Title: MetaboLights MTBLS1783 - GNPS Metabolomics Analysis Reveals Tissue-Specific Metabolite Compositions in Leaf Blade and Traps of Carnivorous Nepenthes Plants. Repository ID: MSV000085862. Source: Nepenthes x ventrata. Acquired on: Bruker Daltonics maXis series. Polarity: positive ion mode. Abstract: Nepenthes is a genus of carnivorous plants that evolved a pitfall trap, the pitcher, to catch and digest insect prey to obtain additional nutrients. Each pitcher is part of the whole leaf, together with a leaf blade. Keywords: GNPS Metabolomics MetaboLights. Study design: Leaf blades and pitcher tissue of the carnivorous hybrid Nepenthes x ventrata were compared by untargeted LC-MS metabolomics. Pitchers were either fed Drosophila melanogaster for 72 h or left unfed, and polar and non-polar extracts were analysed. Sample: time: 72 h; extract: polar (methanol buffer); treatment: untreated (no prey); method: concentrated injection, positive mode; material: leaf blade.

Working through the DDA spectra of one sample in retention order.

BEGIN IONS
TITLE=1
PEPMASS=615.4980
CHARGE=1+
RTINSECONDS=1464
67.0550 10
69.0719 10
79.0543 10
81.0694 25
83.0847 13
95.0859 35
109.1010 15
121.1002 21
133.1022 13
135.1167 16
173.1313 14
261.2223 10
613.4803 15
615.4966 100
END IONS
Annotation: Ion C39H67O5+, likely [M+H]+ of C39H66O5; structure open. Likely class: Glycerolipids. Estimated probability 0.91.
Assigned peaks: 615.4966 C39H67O5+ (precursor); 173.1313 C13H17+; 135.1167 C10H15+; 121.1002 C9H13+; 109.1010 C8H13+; 95.0859 C7H11+; 83.0847 C6H11+; 81.0694 C6H9+; 79.0543 C6H7+; 67.0550 C5H7+

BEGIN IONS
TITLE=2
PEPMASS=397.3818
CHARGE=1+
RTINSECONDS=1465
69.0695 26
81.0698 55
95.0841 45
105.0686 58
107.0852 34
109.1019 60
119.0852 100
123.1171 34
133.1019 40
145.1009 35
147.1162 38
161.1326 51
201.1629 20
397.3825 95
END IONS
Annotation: The ion is C29H49+. Estimated probability 0.97.
Assigned peaks: 397.3825 C29H49+ (precursor); 201.1629 C15H21+; 161.1326 C12H17+; 147.1162 C11H15+; 145.1009 C11H13+; 123.1171 C9H15+; 119.0852 C9H11+; 109.1019 C8H13+; 107.0852 C8H11+; 81.0698 C6H9+; 69.0695 C5H9+

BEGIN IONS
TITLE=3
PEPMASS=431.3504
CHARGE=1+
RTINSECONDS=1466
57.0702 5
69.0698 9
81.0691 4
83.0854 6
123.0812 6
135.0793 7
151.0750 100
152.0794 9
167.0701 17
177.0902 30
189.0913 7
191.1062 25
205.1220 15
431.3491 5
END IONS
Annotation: The ion is C28H47O3+. Likely class: Prenol lipids. Estimated probability 1.00.
Assigned peaks: 431.3491 C28H47O3+ (precursor); 205.1220 C13H17O2+; 191.1062 C12H15O2+; 189.0913 C12H13O2+; 177.0902 C11H13O2+; 167.0701 C9H11O3+; 151.0750 C9H11O2+; 135.0793 C9H11O+; 83.0854 C6H11+; 81.0691 C6H9+; 69.0698 C5H9+; 57.0702 C4H9+

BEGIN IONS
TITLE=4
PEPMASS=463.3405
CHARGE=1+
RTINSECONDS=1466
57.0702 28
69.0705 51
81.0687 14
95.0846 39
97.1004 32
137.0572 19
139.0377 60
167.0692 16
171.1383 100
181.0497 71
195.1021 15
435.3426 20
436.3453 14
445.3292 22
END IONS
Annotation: The ion is C28H47O5+. Estimated probability 0.95.
Chance of each structure for C28H46O5 [M+H]+: COC1=C(OC)C(=O)C(CC=C(C)CCCC(C)CCCC(C)CCCC(C)C)=C(O)C1=O, p=0.14; not listed, p=0.86
Assigned peaks: 445.3292 C28H45O4+ (loss of H2O); 195.1021 C11H15O3+; 181.0497 C9H9O4+; 171.1383 C10H19O2+; 167.0692 C9H11O3+; 139.0377 C7H7O3+; 97.1004 C7H13+; 95.0846 C7H11+; 81.0687 C6H9+; 69.0705 C5H9+; 57.0702 C4H9+

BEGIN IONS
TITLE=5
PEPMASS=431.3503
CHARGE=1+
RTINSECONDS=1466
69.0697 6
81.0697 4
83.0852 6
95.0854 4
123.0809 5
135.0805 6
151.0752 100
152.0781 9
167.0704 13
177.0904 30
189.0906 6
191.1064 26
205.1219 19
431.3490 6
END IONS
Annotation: The ion is C28H47O3+. Likely class: Prenol lipids. Estimated probability 1.00.
Assigned peaks: 431.3490 C28H47O3+ (precursor); 205.1219 C13H17O2+; 191.1064 C12H15O2+; 189.0906 C12H13O2+; 177.0904 C11H13O2+; 167.0704 C9H11O3+; 151.0752 C9H11O2+; 135.0805 C9H11O+; 123.0809 C8H11O+; 83.0852 C6H11+; 69.0697 C5H9+

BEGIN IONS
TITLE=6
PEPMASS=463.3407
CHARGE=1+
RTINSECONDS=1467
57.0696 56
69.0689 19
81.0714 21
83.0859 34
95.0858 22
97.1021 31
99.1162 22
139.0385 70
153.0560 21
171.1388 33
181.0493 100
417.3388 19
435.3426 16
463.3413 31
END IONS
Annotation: The ion is C28H47O5+. Estimated probability 0.93.
Chance of each structure for C28H46O5 [M+H]+: COC1=C(OC)C(=O)C(CC=C(C)CCCC(C)CCCC(C)CCCC(C)C)=C(O)C1=O, p=0.14; CCCC(O)CCCCCCCCCCCCCCCOc1c(O)ccc2c1CCC(=O)O2 (in silico), p=0.03; not listed, p=0.83
Assigned peaks: 463.3413 C28H47O5+ (precursor); 181.0493 C9H9O4+; 139.0385 C7H7O3+; 99.1162 C7H15+; 95.0858 C7H11+; 83.0859 C6H11+; 69.0689 C5H9+; 57.0696 C4H9+

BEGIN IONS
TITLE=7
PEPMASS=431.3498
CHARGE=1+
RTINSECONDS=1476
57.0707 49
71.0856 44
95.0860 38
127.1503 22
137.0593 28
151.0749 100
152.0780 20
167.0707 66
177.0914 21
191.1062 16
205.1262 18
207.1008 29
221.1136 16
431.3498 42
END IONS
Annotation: The ion is C28H47O3+. Estimated probability 0.96.
Assigned peaks: 431.3498 C28H47O3+ (precursor); 207.1008 C12H15O3+; 191.1062 C12H15O2+; 177.0914 C11H13O2+; 167.0707 C9H11O3+; 151.0749 C9H11O2+; 137.0593 C8H9O2+; 95.0860 C7H11+; 71.0856 C5H11+; 57.0707 C4H9+

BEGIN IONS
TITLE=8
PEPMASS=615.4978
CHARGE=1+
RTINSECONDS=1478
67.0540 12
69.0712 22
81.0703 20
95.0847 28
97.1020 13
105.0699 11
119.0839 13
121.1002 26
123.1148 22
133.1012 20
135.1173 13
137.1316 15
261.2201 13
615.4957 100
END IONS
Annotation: Ion C39H67O5+, likely [M+H]+ of C39H66O5; structure open. Likely class: Glycerolipids. Estimated probability 0.91.
Assigned peaks: 615.4957 C39H67O5+ (precursor); 261.2201 C18H29O+; 137.1316 C10H17+; 135.1173 C10H15+; 133.1012 C10H13+; 121.1002 C9H13+; 105.0699 C8H9+; 95.0847 C7H11+; 81.0703 C6H9+; 67.0540 C5H7+

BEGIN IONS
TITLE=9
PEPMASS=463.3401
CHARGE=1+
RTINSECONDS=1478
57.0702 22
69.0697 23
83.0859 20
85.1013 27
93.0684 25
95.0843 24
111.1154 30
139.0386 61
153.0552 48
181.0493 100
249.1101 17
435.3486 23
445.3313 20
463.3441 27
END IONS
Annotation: The ion is C28H47O5+. Estimated probability 0.98.
Assigned peaks: 463.3441 C28H47O5+ (precursor); 445.3313 C28H45O4+ (loss of H2O); 181.0493 C9H9O4+; 153.0552 C8H9O3+; 139.0386 C7H7O3+; 85.1013 C6H13+; 83.0859 C6H11+; 69.0697 C5H9+; 57.0702 C4H9+

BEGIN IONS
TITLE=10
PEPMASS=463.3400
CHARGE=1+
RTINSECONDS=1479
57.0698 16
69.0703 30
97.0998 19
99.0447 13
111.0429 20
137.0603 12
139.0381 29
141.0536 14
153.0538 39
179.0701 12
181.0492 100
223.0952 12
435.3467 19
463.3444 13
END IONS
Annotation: The ion is C28H47O5+. Estimated probability 0.98.
Assigned peaks: 463.3444 C28H47O5+ (precursor); 435.3467 C27H47O4+ (loss of CO); 223.0952 C12H15O4+; 181.0492 C9H9O4+; 179.0701 C10H11O3+; 153.0538 C8H9O3+; 141.0536 C7H9O3+; 139.0381 C7H7O3+; 137.0603 C8H9O2+; 111.0429 C6H7O2+; 99.0447 C5H7O2+; 69.0703 C5H9+; 57.0698 C4H9+

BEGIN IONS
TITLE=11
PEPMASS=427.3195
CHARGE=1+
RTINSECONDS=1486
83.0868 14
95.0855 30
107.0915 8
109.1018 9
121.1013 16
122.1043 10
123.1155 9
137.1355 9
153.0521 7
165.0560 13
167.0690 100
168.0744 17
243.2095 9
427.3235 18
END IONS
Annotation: The ion is C28H43O3+. Likely class: Prenol lipids. Estimated probability 0.96.
Chance of each structure for C28H42O3 [M+H]+: CC(C)=CCCC(C)=CCCC(C)=CCCC1(C)CCc2c(C)c(C)c(O)c(O)c2O1, p=0.17; CC(C)=CCCC(C)=CCCC(C)=CCCC1(C)CCc2c(C)c(OO)cc(C)c2O1, p=0.11; CC(C)=CCCC(C)=CCCC(C)=CCCC1(C)CCc2cc(OO)c(C)c(C)c2O1, p=0.10; not listed, p=0.62
Assigned peaks: 427.3235 C28H43O3+ (precursor); 243.2095 C18H27+; 167.0690 C9H11O3+; 121.1013 C9H13+; 109.1018 C8H13+; 95.0855 C7H11+

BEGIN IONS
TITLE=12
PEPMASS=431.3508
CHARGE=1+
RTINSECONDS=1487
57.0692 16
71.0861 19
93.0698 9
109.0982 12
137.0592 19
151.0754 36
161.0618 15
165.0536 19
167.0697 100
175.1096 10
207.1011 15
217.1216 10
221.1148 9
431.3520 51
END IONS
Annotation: The ion is C28H47O3+. Estimated probability 0.97.
Assigned peaks: 431.3520 C28H47O3+ (precursor); 217.1216 C14H17O2+; 207.1011 C12H15O3+; 167.0697 C9H11O3+; 165.0536 C9H9O3+; 151.0754 C9H11O2+; 137.0592 C8H9O2+; 93.0698 C7H9+; 71.0861 C5H11+; 57.0692 C4H9+

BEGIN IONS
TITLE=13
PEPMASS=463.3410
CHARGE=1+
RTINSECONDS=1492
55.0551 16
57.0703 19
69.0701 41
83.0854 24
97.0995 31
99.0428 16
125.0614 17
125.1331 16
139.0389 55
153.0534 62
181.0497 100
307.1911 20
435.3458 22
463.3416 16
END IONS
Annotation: The ion is C28H47O5+. Estimated probability 0.98.
Assigned peaks: 463.3416 C28H47O5+ (precursor); 435.3458 C27H47O4+ (loss of CO); 307.1911 C18H27O4+; 181.0497 C9H9O4+; 153.0534 C8H9O3+; 139.0389 C7H7O3+; 125.1331 C9H17+; 99.0428 C5H7O2+; 83.0854 C6H11+; 69.0701 C5H9+; 57.0703 C4H9+; 55.0551 C4H7+

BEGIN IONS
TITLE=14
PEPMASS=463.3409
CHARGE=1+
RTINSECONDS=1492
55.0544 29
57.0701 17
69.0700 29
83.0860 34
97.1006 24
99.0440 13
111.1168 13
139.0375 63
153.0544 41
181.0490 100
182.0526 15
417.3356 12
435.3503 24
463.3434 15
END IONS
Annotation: The ion is C28H47O5+. Estimated probability 0.98.
Assigned peaks: 463.3434 C28H47O5+ (precursor); 417.3356 C27H45O3+ (loss of CH2O2); 181.0490 C9H9O4+; 153.0544 C8H9O3+; 111.1168 C8H15+; 99.0440 C5H7O2+; 97.1006 C7H13+; 83.0860 C6H11+; 69.0700 C5H9+; 57.0701 C4H9+; 55.0544 C4H7+

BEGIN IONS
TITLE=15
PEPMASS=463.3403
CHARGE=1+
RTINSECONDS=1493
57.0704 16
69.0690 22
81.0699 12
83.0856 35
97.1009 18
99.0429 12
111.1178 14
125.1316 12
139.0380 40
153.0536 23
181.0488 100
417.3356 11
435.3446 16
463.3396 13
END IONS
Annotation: The ion is C28H47O5+. Estimated probability 0.98.
Assigned peaks: 463.3396 C28H47O5+ (precursor); 435.3446 C27H47O4+ (loss of CO); 417.3356 C27H45O3+ (loss of CH2O2); 181.0488 C9H9O4+; 153.0536 C8H9O3+; 139.0380 C7H7O3+; 125.1316 C9H17+; 99.0429 C5H7O2+; 97.1009 C7H13+; 83.0856 C6H11+; 81.0699 C6H9+; 69.0690 C5H9+; 57.0704 C4H9+

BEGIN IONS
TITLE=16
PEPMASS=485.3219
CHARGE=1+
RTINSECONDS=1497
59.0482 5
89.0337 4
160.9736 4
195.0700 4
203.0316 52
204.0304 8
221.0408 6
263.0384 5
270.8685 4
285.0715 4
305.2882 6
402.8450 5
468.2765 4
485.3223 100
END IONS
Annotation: The ion is C28H46NaO5+. Another ion of the same compound would help confirm this. Estimated probability 0.97.
Assigned peaks: 485.3223 C28H46NaO5+ (precursor); 221.0408 C9H10NaO5+; 203.0316 C9H8NaO4+; 59.0482 C3H7O+

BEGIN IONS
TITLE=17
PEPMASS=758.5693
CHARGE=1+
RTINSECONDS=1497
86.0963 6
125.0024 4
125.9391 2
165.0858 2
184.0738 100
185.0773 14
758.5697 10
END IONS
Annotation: PC 34:2, C42H80NO8P, [M+H]+; phosphatidylcholine by its class-specific fragments. Sum composition; the individual chains are not resolved.
Assigned peaks: 758.5697 C42H81NO8P+ (precursor); 184.0738 C5H15NO4P+; 86.0963 C5H12N+

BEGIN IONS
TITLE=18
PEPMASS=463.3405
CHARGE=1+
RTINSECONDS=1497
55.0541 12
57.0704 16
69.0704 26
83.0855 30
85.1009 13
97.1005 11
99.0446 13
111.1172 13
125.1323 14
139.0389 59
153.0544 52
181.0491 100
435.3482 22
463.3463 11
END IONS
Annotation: The ion is C28H47O5+. Estimated probability 0.98.
Assigned peaks: 463.3463 C28H47O5+ (precursor); 435.3482 C27H47O4+ (loss of CO); 181.0491 C9H9O4+; 153.0544 C8H9O3+; 139.0389 C7H7O3+; 125.1323 C9H17+; 111.1172 C8H15+; 99.0446 C5H7O2+; 97.1005 C7H13+; 85.1009 C6H13+; 83.0855 C6H11+; 69.0704 C5H9+; 57.0704 C4H9+; 55.0541 C4H7+

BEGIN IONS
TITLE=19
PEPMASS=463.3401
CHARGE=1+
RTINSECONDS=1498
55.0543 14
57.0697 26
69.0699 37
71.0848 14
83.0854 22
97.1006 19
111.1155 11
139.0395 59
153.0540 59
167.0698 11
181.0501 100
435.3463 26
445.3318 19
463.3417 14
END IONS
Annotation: The ion is C28H47O5+. Estimated probability 0.98.
Assigned peaks: 463.3417 C28H47O5+ (precursor); 445.3318 C28H45O4+ (loss of H2O); 435.3463 C27H47O4+ (loss of CO); 181.0501 C9H9O4+; 167.0698 C9H11O3+; 153.0540 C8H9O3+; 139.0395 C7H7O3+; 97.1006 C7H13+; 83.0854 C6H11+; 71.0848 C5H11+; 69.0699 C5H9+; 57.0697 C4H9+; 55.0543 C4H7+

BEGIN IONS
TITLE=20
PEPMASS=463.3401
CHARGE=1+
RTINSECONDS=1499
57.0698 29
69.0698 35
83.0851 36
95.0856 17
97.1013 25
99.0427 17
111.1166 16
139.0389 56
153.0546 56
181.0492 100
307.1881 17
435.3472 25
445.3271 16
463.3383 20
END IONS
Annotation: The ion is C28H47O5+. Estimated probability 0.98.
Assigned peaks: 463.3383 C28H47O5+ (precursor); 435.3472 C27H47O4+ (loss of CO); 307.1881 C18H27O4+; 181.0492 C9H9O4+; 153.0546 C8H9O3+; 139.0389 C7H7O3+; 111.1166 C8H15+; 97.1013 C7H13+; 95.0856 C7H11+; 83.0851 C6H11+; 69.0698 C5H9+; 57.0698 C4H9+

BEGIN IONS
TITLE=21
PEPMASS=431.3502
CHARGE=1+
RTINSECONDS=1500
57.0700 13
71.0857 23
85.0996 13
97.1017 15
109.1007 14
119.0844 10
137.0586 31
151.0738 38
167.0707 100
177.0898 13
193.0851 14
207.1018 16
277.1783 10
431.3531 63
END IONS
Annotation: The ion is C28H47O3+. Estimated probability 0.95.
Assigned peaks: 431.3531 C28H47O3+ (precursor); 277.1783 C17H25O3+; 207.1018 C12H15O3+; 193.0851 C11H13O3+; 177.0898 C11H13O2+; 167.0707 C9H11O3+; 137.0586 C8H9O2+; 119.0844 C9H11+; 109.1007 C8H13+; 97.1017 C7H13+; 71.0857 C5H11+; 57.0700 C4H9+

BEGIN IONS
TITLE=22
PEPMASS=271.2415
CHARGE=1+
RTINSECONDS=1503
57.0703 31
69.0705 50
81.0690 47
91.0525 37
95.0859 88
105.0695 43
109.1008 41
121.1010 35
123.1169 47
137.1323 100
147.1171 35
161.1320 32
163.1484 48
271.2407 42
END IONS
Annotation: The ion is C20H31+. Estimated probability 1.00.
Assigned peaks: 271.2407 C20H31+ (precursor); 163.1484 C12H19+; 161.1320 C12H17+; 147.1171 C11H15+; 137.1323 C10H17+; 123.1169 C9H15+; 121.1010 C9H13+; 109.1008 C8H13+; 105.0695 C8H9+; 95.0859 C7H11+; 81.0690 C6H9+; 69.0705 C5H9+; 57.0703 C4H9+

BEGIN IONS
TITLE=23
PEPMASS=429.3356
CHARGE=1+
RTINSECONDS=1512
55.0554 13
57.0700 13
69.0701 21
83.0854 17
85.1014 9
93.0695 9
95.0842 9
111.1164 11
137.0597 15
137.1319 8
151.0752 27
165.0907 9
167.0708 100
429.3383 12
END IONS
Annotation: The ion is C28H45O3+. Likely class: Prenol lipids. Estimated probability 0.99.
Assigned peaks: 167.0708 C9H11O3+; 165.0907 C10H13O2+; 151.0752 C9H11O2+; 137.1319 C10H17+; 137.0597 C8H9O2+; 111.1164 C8H15+; 93.0695 C7H9+; 85.1014 C6H13+; 83.0854 C6H11+; 69.0701 C5H9+; 57.0700 C4H9+

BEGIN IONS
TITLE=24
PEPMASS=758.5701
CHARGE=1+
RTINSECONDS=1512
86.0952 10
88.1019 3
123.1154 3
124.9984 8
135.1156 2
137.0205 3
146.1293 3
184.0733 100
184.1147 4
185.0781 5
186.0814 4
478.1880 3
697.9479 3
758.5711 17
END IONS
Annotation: Level 3: PC 34:2 | C42H80NO8P | [M+H]+. Sum composition; the individual chains are not resolved.
Assigned peaks: 758.5711 C42H81NO8P+ (precursor); 184.0733 C5H15NO4P+; 86.0952 C5H12N+

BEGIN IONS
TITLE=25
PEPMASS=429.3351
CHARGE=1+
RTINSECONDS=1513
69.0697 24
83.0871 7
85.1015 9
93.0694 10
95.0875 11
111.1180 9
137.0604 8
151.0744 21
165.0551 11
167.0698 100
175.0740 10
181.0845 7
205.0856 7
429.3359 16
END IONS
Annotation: The ion is C28H45O3+. Estimated probability 0.99.
Assigned peaks: 429.3359 C28H45O3+ (precursor); 205.0856 C12H13O3+; 175.0740 C11H11O2+; 167.0698 C9H11O3+; 165.0551 C9H9O3+; 151.0744 C9H11O2+; 93.0694 C7H9+; 85.1015 C6H13+; 69.0697 C5H9+

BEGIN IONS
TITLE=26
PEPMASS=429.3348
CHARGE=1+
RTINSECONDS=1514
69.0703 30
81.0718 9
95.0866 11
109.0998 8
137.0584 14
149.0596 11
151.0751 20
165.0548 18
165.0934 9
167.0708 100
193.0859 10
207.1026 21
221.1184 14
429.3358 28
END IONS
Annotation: The ion is C28H45O3+. Estimated probability 0.99.
Assigned peaks: 429.3358 C28H45O3+ (precursor); 193.0859 C11H13O3+; 167.0708 C9H11O3+; 165.0548 C9H9O3+; 151.0751 C9H11O2+; 149.0596 C9H9O2+; 137.0584 C8H9O2+; 69.0703 C5H9+

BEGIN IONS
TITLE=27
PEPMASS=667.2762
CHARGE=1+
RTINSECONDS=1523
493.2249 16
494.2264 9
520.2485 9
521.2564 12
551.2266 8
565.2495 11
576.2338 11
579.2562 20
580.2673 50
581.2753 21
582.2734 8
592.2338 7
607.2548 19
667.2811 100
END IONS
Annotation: Ion C35H36FN8O5+; neutral C35H35FN8O5, RDBE 22; structure open.
Assigned peaks: 667.2811 C35H36FN8O5+ (precursor); 607.2548 C33H32FN8O3+ (loss of C2H4O2); 592.2338 C34H31FN5O4+ (loss of CH5N3O); 565.2495 C33H32FN5O3+•

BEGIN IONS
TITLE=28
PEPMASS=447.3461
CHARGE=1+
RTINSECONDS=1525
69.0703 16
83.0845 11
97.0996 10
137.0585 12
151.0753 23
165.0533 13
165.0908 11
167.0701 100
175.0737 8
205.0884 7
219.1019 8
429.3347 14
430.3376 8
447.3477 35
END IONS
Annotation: The ion is C28H47O4+. Estimated probability 0.91.
Assigned peaks: 447.3477 C28H47O4+ (precursor); 429.3347 C28H45O3+ (loss of H2O); 219.1019 C13H15O3+; 167.0701 C9H11O3+; 165.0908 C10H13O2+; 165.0533 C9H9O3+; 151.0753 C9H11O2+; 137.0585 C8H9O2+; 83.0845 C6H11+; 69.0703 C5H9+

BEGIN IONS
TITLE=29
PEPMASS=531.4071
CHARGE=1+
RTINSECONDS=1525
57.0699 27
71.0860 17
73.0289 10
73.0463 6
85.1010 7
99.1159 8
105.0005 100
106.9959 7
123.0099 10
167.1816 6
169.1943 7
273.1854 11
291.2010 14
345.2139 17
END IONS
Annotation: [M+H]+ of C30H58O5S; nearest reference CCCCCCCCCCCCOC(=O)CCSCCC(=O)OCCCCCCC(O)CCCCC, or a close isomer. Chain isomers are possible. Belongs to Organic acids and derivatives > Carboxylic acids and derivatives.
Assigned peaks: 273.1854 C18H25O2+; 169.1943 C12H25+; 123.0099 C3H7O3S+; 105.0005 C3H5O2S+; 99.1159 C7H15+; 85.1010 C6H13+; 73.0289 C3H5O2+; 71.0860 C5H11+

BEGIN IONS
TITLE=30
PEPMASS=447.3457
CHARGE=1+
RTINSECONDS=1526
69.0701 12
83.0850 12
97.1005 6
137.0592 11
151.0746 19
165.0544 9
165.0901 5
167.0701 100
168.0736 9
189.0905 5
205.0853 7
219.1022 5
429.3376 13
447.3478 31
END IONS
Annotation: The ion is C28H47O4+. Estimated probability 0.91.
Assigned peaks: 447.3478 C28H47O4+ (precursor); 429.3376 C28H45O3+ (loss of H2O); 219.1022 C13H15O3+; 205.0853 C12H13O3+; 189.0905 C12H13O2+; 167.0701 C9H11O3+; 165.0901 C10H13O2+; 165.0544 C9H9O3+; 151.0746 C9H11O2+; 137.0592 C8H9O2+; 97.1005 C7H13+; 83.0850 C6H11+; 69.0701 C5H9+
